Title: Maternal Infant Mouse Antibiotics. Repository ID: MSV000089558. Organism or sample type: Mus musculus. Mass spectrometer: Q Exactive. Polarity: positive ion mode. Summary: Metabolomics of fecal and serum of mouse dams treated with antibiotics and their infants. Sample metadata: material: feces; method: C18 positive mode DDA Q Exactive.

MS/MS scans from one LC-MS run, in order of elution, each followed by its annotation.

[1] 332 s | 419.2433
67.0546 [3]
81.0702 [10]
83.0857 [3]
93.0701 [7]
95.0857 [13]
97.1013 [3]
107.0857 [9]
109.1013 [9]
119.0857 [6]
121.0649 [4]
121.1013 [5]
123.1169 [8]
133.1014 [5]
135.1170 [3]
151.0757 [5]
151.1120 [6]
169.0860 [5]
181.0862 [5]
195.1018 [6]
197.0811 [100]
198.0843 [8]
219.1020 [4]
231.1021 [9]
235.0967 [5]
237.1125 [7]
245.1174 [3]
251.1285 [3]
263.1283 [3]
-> Ion formula C24H35O6+; adduct and structure open. Likely class: Prenol lipids. Estimated probability 0.99.
Annotated peaks: 237.1125 C13H17O4+ | 235.0967 C13H15O4+ | 231.1021 C14H15O3+ | 219.1020 C13H15O3+ | 197.0811 C10H13O4+ | 195.1018 C11H15O3+ | 181.0862 C10H13O3+ | 169.0860 C9H13O3+ | 151.1120 C10H15O+ | 151.0757 C9H11O2+ | 123.1169 C9H15+ | 121.0649 C8H9O+ | 119.0857 C9H11+ | 109.1013 C8H13+ | 107.0857 C8H11+ | 95.0857 C7H11+ | 93.0701 C7H9+ | 81.0702 C6H9+

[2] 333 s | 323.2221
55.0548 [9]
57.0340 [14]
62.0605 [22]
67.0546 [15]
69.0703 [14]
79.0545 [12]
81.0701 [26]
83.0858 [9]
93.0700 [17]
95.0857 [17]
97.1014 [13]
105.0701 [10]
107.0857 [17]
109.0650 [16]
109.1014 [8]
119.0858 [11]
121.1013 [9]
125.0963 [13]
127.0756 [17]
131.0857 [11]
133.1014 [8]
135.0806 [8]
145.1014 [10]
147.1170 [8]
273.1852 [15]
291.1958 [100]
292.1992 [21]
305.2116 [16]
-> Ion formula C19H31O4+; adduct and structure open. Estimated probability 1.00.
Annotated peaks: 305.2116 C19H29O3+ (H2O lost) | 291.1958 C18H27O3+ (CH4O lost) | 273.1852 C18H25O2+ (CH6O2 lost) | 147.1170 C11H15+ | 145.1014 C11H13+ | 135.0806 C9H11O+ | 131.0857 C10H11+ | 127.0756 C7H11O2+ | 125.0963 C8H13O+ | 119.0858 C9H11+ | 109.1014 C8H13+ | 109.0650 C7H9O+ | 107.0857 C8H11+ | 105.0701 C8H9+ | 97.1014 C7H13+ | 95.0857 C7H11+ | 93.0700 C7H9+ | 83.0858 C6H11+ | 81.0701 C6H9+ | 79.0545 C6H7+ | 69.0703 C5H9+ | 67.0546 C5H7+ | 57.0340 C3H5O+ | 55.0548 C4H7+

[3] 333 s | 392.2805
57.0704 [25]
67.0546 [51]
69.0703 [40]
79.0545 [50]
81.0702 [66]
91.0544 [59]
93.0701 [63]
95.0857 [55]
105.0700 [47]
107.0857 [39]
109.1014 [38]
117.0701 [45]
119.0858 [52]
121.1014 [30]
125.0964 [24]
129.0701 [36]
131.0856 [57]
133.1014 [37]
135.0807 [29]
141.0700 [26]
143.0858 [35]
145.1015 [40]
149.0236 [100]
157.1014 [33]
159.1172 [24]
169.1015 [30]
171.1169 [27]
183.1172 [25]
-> C23H38NO4+; most likely C23H34O4 as [M+NH4]+. No structure assigned. Estimated probability 0.95.
Annotated peaks: 183.1172 C14H15+ | 171.1169 C13H15+ | 169.1015 C13H13+ | 159.1172 C12H15+ | 157.1014 C12H13+ | 149.0236 C8H5O3+ | 145.1015 C11H13+ | 143.0858 C11H11+ | 141.0700 C11H9+ | 135.0807 C9H11O+ | 131.0856 C10H11+ | 129.0701 C10H9+ | 125.0964 C8H13O+ | 119.0858 C9H11+ | 117.0701 C9H9+ | 109.1014 C8H13+ | 107.0857 C8H11+ | 105.0700 C8H9+ | 95.0857 C7H11+ | 93.0701 C7H9+ | 91.0544 C7H7+ | 81.0702 C6H9+ | 79.0545 C6H7+ | 69.0703 C5H9+ | 67.0546 C5H7+ | 57.0704 C4H9+

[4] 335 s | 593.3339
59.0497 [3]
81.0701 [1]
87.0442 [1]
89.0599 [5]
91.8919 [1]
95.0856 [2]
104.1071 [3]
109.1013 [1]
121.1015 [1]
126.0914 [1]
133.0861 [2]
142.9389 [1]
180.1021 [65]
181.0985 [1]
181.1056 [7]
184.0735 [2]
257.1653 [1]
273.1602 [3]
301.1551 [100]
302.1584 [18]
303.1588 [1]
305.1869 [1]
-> Ion formula C33H45N4O6+; adduct and structure open. Likely class: Tetrapyrroles and derivatives. Estimated probability 1.00.
Annotated peaks: 301.1551 C17H21N2O3+ | 180.1021 C10H14NO2+

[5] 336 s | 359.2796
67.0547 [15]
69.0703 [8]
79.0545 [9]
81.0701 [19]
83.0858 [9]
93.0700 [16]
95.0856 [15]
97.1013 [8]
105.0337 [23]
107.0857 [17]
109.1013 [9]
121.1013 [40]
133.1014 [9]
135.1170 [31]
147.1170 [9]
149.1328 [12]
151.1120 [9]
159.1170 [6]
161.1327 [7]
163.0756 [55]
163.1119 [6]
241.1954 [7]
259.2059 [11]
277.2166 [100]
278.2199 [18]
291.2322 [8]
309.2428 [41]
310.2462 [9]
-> C20H39O5+; most likely C20H38O5 as [M+H]+. No structure assigned. Likely class: Fatty Acyls. Estimated probability 0.96.
Annotated peaks: 309.2428 C19H33O3+ (CH6O2 lost) | 291.2322 C19H31O2+ (CH8O3 lost) | 277.2166 C18H29O2+ (C2H10O3 lost) | 259.2059 C18H27O+ | 241.1954 C18H25+ | 163.1119 C11H15O+ | 163.0756 C10H11O2+ | 161.1327 C12H17+ | 159.1170 C12H15+ | 151.1120 C10H15O+ | 149.1328 C11H17+ | 147.1170 C11H15+ | 109.1013 C8H13+ | 107.0857 C8H11+ | 105.0337 C7H5O+ | 97.1013 C7H13+ | 95.0856 C7H11+ | 93.0700 C7H9+ | 83.0858 C6H11+ | 81.0701 C6H9+ | 79.0545 C6H7+ | 69.0703 C5H9+ | 67.0547 C5H7+

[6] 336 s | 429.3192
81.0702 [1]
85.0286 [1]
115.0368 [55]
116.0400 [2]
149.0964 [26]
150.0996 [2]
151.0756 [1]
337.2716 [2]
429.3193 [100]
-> C22H46NaO6+; most likely C22H46O6 as [M+Na]+. No structure assigned. Estimated probability 0.96.
Annotated peaks: 429.3193 precursor | 149.0964 C10H13O+ | 115.0368 C3H8NaO3+

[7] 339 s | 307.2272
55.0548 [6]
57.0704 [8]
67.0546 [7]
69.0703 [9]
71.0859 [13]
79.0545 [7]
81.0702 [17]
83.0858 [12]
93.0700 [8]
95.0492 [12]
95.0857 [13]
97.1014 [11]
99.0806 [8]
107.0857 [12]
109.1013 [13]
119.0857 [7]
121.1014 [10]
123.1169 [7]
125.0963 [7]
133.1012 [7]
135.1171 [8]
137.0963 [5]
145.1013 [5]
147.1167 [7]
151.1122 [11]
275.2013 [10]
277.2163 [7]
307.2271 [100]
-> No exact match. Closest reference: FA 18:3;O ([M+H]+ 295.2268), shifted by +12.0000 (+C). That gives C19H30O3 ([M+H]+). The scaffold is a hypothesis.
Annotated peaks: 307.2271 precursor | 277.2163 C18H29O2+ (CH2O lost) | 151.1122 C10H15O+ | 147.1167 C11H15+ | 145.1013 C11H13+ | 137.0963 C9H13O+ | 125.0963 C8H13O+ | 123.1169 C9H15+ | 119.0857 C9H11+ | 109.1013 C8H13+ | 107.0857 C8H11+ | 99.0806 C6H11O+ | 97.1014 C7H13+ | 95.0857 C7H11+ | 95.0492 C6H7O+ | 93.0700 C7H9+ | 83.0858 C6H11+ | 81.0702 C6H9+ | 79.0545 C6H7+ | 71.0859 C5H11+ | 69.0703 C5H9+ | 67.0546 C5H7+ | 57.0704 C4H9+ | 55.0548 C4H7+

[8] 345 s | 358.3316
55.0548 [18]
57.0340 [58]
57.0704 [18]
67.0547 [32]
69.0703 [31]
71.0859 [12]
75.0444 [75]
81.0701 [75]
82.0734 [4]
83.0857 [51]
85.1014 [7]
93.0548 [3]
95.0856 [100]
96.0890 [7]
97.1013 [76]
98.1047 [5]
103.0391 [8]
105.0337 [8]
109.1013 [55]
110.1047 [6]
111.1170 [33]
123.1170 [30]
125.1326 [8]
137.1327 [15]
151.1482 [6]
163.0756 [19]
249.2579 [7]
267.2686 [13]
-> Ion formula C21H44NO3+; adduct and structure open. Estimated probability 0.96.
Annotated peaks: 267.2686 C18H35O+ (C3H9NO2 lost) | 249.2579 C18H33+ | 151.1482 C11H19+ | 137.1327 C10H17+ | 125.1326 C9H17+ | 123.1170 C9H15+ | 111.1170 C8H15+ | 109.1013 C8H13+ | 103.0391 C4H7O3+ | 97.1013 C7H13+ | 95.0856 C7H11+ | 85.1014 C6H13+ | 83.0857 C6H11+ | 81.0701 C6H9+ | 75.0444 C3H7O2+ | 71.0859 C5H11+ | 69.0703 C5H9+ | 67.0547 C5H7+ | 57.0704 C4H9+ | 57.0340 C3H5O+ | 55.0548 C4H7+

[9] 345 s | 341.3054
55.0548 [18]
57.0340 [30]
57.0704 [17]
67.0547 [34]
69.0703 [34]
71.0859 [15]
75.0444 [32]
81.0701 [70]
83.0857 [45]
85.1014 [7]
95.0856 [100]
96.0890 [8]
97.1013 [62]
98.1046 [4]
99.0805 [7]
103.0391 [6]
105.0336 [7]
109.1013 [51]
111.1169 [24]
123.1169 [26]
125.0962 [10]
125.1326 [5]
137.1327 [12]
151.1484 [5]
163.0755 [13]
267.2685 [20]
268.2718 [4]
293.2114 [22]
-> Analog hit: MG 18:1 | [M+H-H2O]+ | delta +2.0157 | +H2. That gives C21H41O3+. Reads as two more hydrogens (a reduced form). The link is tentative.
Annotated peaks: 267.2685 C18H35O+ (C3H6O2 lost) | 151.1484 C11H19+ | 137.1327 C10H17+ | 125.1326 C9H17+ | 125.0962 C8H13O+ | 123.1169 C9H15+ | 111.1169 C8H15+ | 109.1013 C8H13+ | 99.0805 C6H11O+ | 97.1013 C7H13+ | 95.0856 C7H11+ | 85.1014 C6H13+ | 83.0857 C6H11+ | 81.0701 C6H9+ | 71.0859 C5H11+ | 69.0703 C5H9+ | 67.0547 C5H7+ | 57.0704 C4H9+ | 57.0340 C3H5O+ | 55.0548 C4H7+

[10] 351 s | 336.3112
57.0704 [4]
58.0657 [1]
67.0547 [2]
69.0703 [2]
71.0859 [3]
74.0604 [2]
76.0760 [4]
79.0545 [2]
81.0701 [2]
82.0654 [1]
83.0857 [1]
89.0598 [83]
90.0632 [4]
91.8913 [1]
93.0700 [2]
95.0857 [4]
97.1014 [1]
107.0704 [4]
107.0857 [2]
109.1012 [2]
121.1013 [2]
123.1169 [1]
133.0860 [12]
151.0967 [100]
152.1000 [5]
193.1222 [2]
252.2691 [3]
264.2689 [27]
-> Ion formula C18H42NO4+; adduct and structure open. Likely class: Organooxygen compounds. Estimated probability 0.98.
Annotated peaks: 264.2689 C18H34N+ (H8O4 lost) | 151.0967 C6H15O4+ | 95.0857 C7H11+

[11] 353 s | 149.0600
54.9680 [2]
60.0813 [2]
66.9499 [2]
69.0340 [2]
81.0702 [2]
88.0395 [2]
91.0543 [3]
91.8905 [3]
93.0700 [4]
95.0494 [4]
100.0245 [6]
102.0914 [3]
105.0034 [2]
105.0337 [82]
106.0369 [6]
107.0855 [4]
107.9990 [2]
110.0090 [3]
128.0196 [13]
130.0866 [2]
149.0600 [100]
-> Ion formula C9H9O2+; adduct and structure open. May be an in-source fragment. Estimated probability 0.97.
Annotated peaks: 149.0600 precursor | 105.0337 C7H5O+ (C2H4O lost) | 95.0494 C6H7O+ (C3H2O lost) | 93.0700 C7H9+ (C2O2 lost)

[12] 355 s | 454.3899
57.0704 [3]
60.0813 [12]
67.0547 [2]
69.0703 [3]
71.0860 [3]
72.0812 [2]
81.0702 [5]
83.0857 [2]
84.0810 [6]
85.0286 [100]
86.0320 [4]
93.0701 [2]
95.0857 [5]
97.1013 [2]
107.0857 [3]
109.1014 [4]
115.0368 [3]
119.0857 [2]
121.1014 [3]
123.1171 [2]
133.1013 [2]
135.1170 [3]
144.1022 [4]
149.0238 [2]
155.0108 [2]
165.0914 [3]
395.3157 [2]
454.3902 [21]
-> CAR 20:1, C27H51NO4, [M+H]+; acylcarnitine by its class-specific fragments.
Annotated peaks: 454.3902 precursor | 109.1014 C8H13+ | 95.0857 C7H11+ | 85.0286 C4H5O2+ | 84.0810 C5H10N+ | 81.0702 C6H9+ | 60.0813 C3H10N+
